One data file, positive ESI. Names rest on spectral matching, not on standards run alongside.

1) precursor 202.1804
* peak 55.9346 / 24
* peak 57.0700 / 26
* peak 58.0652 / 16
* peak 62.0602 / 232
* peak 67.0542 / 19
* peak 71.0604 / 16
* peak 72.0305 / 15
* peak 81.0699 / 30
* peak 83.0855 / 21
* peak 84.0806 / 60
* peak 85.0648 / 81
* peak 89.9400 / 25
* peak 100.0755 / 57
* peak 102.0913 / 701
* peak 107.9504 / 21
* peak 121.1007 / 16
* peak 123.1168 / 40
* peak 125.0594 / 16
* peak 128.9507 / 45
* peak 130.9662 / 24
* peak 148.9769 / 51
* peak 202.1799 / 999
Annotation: Neutral formula C11H23NO2 ([M+H]+); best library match 4-Hydroxy-1-(2-hydroxyethyl)-2,2,6,6-tetramethylpiperidine, SMILES CC1(C)CC(O)CC(C)(C)N1CCO. Elutes at 1.1 min.
Fragment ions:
  57.0700 C4H9+ (C7H15NO2 lost)
  58.0652 C3H8N+ (C8H16O2 lost)
  62.0602 C2H8NO+ (C9H16O lost)
  67.0542 C5H7+ (C6H17NO2 lost)
  81.0699 C6H9+ (C5H15NO2 lost)
  83.0855 C6H11+ (C5H13NO2 lost)
  84.0806 C5H10N+ tetrahydropyridinium (piperidine type)
  85.0648 C5H9O+ (C6H15NO lost)
  102.0913 C5H12NO+ (C6H12O lost)
  123.1168 C9H15+ (C2H9NO2 lost)
  202.1799 C11H24NO2+ (precursor)

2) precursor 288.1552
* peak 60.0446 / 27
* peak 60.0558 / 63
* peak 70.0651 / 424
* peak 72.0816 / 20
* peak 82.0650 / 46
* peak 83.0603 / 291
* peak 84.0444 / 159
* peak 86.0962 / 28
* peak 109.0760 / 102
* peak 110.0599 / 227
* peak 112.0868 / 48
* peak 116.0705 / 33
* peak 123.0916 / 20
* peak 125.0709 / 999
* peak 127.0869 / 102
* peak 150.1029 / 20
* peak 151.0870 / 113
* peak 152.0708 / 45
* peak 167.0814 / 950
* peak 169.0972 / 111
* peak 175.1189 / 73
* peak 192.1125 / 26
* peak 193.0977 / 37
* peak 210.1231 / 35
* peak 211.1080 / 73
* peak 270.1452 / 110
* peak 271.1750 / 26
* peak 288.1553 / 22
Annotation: Ion formula probably C12H22N3O5+. (p = 0.67). Elutes at 1.1 min.
Fragment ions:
  70.0651 C4H8N+
  82.0650 C5H8N+
  83.0603 C4H7N2+
  84.0444 C4H6NO+
  109.0760 C6H9N2+ (C6H13NO5 lost)
  110.0599 C6H8NO+ (C6H14N2O4 lost)
  112.0868 C5H10N3+ (C7H12O5 lost)
  125.0709 C6H9N2O+ (C6H13NO4 lost)
  127.0869 C6H11N2O+ (C6H11NO4 lost)
  151.0870 C8H11N2O+ (C4H11NO4 lost)
  152.0708 C8H10NO2+ (C4H12N2O3 lost)
  167.0814 C8H11N2O2+ (C4H11NO3 lost)
  169.0972 C8H13N2O2+ (C4H9NO3 lost)
  211.1080 C10H15N2O3+ (C2H7NO2 lost)
  270.1452 C12H20N3O4+ (H2O lost)
  288.1553 C12H22N3O5+ (precursor)

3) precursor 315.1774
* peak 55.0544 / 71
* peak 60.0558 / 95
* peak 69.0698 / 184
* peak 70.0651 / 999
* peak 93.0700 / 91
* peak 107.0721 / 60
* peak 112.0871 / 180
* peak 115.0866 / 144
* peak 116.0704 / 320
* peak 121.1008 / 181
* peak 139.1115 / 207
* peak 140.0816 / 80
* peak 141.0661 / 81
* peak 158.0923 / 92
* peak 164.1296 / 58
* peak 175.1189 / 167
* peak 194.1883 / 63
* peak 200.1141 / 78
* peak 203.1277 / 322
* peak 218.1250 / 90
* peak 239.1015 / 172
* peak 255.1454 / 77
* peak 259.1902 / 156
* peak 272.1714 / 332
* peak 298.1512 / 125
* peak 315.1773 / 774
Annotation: C12H23N6O4+; most likely C12H22N6O4 as [M+H]+. No structure assigned. Likely class: Polypeptides. (p = 0.99). Elutes at 1.2 min.
Fragment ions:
  55.0544 C4H7+
  69.0698 C5H9+
  70.0651 C4H8N+
  93.0700 C7H9+
  112.0871 C5H10N3+
  115.0866 C5H11N2O+
  116.0704 C5H10NO2+ (C7H13N5O2 lost)
  140.0816 C6H10N3O+ (C6H13N3O3 lost)
  141.0661 C6H9N2O2+ (C6H14N4O2 lost)
  158.0923 C6H12N3O2+ (C6H11N3O2 lost)
  175.1189 C6H15N4O2+ (C6H8N2O2 lost)
  200.1141 C7H14N5O2+ (C5H9NO2 lost)
  218.1250 C7H16N5O3+ (C5H7NO lost)
  255.1454 C11H19N4O3+ (CH4N2O lost)
  272.1714 C11H22N5O3+ (HNCO lost)
  298.1512 C12H20N5O4+ (NH3 lost)
  315.1773 C12H23N6O4+ (precursor)

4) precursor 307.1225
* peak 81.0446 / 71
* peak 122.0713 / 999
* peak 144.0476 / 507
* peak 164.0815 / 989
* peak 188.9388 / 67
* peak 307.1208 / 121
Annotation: C14H19N4O2S+; most likely C14H19N4O2S as [M]+. No structure assigned. Likely class: Diazines. (p = 0.99). Elutes at 1.4 min.
Candidates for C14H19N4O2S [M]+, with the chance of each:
  CC(=O)Nc1nc(C)ncc1C[n+]1csc(CCO)c1C (in silico) 0.20
  CC(=O)OCCc1sc[n+](Cc2cnc(C)nc2N)c1C 0.09
  CC(=O)Nc1ccc(C[n+]2csc(CCO)c2C)c(N)n1 0.03
  none of these 0.68
Fragment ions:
  81.0446 C4H5N2+
  122.0713 C6H8N3+ (C8H11NO2S lost)
  144.0476 C6H10NOS+ (C8H9N3O lost)
  164.0815 C8H10N3O+ (C6H9NOS lost)
  307.1208 C14H19N4O2S+ (precursor)

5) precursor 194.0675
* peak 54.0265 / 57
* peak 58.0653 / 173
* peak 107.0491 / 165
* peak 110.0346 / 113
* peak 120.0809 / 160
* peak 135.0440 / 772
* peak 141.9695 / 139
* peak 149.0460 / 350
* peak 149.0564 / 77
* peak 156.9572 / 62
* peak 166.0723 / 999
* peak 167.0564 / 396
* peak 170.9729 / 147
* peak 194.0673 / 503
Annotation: C7H8N5O2+; most likely C7H7N5O2 as [M+H]+. No structure assigned. Likely class: Imidazopyrimidines. (p = 0.93). Elutes at 1.5 min.
Candidates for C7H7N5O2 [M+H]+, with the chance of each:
  Cn1c(NC=O)nc2nc[nH]c2c1=O (in silico) 0.11
  N-(9-methyl-6-oxo-1H-purin-2-yl)formamide, Cn1cnc2c(=O)[nH]c(NC=O)nc21 0.06
  CN(C=O)c1nc2nc[nH]c2c(=O)[nH]1 (in silico) 0.05
  none of these 0.78
Fragment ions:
  110.0346 C4H4N3O+ (C3H4N2O lost)
  149.0460 C6H5N4O+ (CH3NO lost)
  166.0723 C6H8N5O+ (CO lost)
  167.0564 C6H7N4O2+ (HCN lost)
  194.0673 C7H8N5O2+ (precursor)

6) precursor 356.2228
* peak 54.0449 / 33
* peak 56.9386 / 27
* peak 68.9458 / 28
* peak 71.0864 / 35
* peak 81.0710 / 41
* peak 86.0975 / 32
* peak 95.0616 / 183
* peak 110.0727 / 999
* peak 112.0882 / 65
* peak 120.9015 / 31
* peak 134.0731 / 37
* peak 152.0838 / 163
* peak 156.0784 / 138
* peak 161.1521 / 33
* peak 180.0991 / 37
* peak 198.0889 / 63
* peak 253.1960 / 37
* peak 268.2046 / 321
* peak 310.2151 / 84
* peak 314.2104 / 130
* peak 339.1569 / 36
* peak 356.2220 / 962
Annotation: The ion is best explained as C22H30NO3+. Elutes at 3.9 min.
Fragment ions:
  152.0838 C9H12O2+•
  268.2046 C19H26N+ (C3H4O3 lost)
  310.2151 C21H28NO+ (CH2O2 lost)
  314.2104 C20H28NO2+ (C2H2O lost)
  356.2220 C22H30NO3+ (precursor)

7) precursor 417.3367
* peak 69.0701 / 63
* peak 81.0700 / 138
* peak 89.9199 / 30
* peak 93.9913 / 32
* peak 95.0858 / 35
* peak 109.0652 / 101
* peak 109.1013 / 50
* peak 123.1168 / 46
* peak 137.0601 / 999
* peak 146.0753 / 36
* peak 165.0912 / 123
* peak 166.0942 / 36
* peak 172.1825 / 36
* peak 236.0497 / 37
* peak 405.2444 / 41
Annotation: Ion formula C27H45O3+; adduct and structure open. (p = 0.99). Elutes at 8.3 min.
Fragment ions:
  69.0701 C5H9+
  81.0700 C6H9+
  109.0652 C7H9O+
  109.1013 C8H13+
  123.1168 C9H15+
  137.0601 C8H9O2+
  165.0912 C10H13O2+

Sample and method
Organism or sample type: Mus musculus
Instrument: Q Exactive
Project: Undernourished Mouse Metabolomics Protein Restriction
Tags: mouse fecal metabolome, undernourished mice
